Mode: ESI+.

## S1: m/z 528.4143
177.1050:137
351.2596:150
395.3591:136
429.3907:343
475.3698:233 [C32H47N2O+ (loss of 2 H2O + NH3)]
475.3889:186 [C29H51N2O3+ (loss of C3H3N)]
493.3861:646
493.4065:262 [C32H51N3O+•]
511.3909:1000 [C32H51N2O3+ (loss of NH3)]
528.4147:943 [C32H54N3O3+ precursor]
Annotation: Composition C32H54N3O3+; not identified further. Class: Steroids and steroid derivatives. tR 1.2 min.

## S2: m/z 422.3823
89.0597:94
133.0867:62
151.0985:173
195.0351:48
301.2774:55
319.2841:1000 [C18H39O4+]
321.2109:62
387.3420:54
405.3571:285 [C23H49O5+ (loss of NH3)]
422.3860:288 [C23H52NO5+ precursor]
Annotation: C23H52NO5+; most likely C23H48O5 as [M+NH4]+. No structure assigned. Class: Organooxygen compounds. tR 2.9 min.

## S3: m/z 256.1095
130.0661:83 [C9H8N+]
131.0734:150 [C9H9N+•]
132.0807:44 [C9H10N+]
139.0318:182 [C8H8Cl+]
163.0758:43
166.0426:147 [C9H9ClN+ (loss of C4H10O2)]
167.0501:177 [C9H10ClN+•]
184.0531:38 [C9H11ClNO+ (loss of C4H8O)]
238.0999:1000 [C13H17ClNO+ (loss of H2O)]
256.1100:227 [C13H19ClNO2+ precursor]
Annotation: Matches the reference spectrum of Radafaxine. Formula C13H18ClNO2, ion [M+H]+, structure CC1NC(C)(C)COC1(O)c1cccc(Cl)c1. Alternative with the same formula: hydroxybupropion (CC(NC(C)(C)CO)C(=O)c1cccc(Cl)c1). Class: Organoheterocyclic compounds > Oxazinanes. tR 0.5 min.

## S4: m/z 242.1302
115.0551:159 [C9H7+]
116.0630:142 [C9H8+•]
132.0813:31 [C9H10N+]
133.0882:28
151.0307:108
153.0348:22
168.0579:1000 [C9H11ClN+ (loss of C4H10O)]
186.0689:172 [C9H13ClNO+ (piece *NC(C)C(O)c1cccc(Cl)c1)]
242.1326:382 [C13H21ClNO+ precursor]
Annotation: threo-Dihydrobupropion, C13H20ClNO, [M+H]+, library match (level 2). SMILES c1cc(Cl)cc(C(O)C(C)NC(C)(C)C)c1 No standard was run, so an isomer is possible. Compound class: Benzenoids > Benzene and substituted derivatives. tR 0.5 min.

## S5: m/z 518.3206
104.1079:103 [C5H14NO+]
146.9820:52 [C2H5NaO4P+]
313.2740:93 [C19H37O3+]
415.2243:20
459.2480:916 [C21H41NaO7P+ (loss of C3H9N)]
518.3214:1000 [C24H50NNaO7P+ precursor]
Annotation: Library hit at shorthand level: LPC 16:0 | C24H50NO7P | [M+Na]+. (lysophosphatidylcholine). tR 1.7 min.

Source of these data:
Organism or sample type: Homo sapiens
Clinical group: bipolar disorder (type I)
Material: fasted plasma
Method: positive mode QTOF
Title: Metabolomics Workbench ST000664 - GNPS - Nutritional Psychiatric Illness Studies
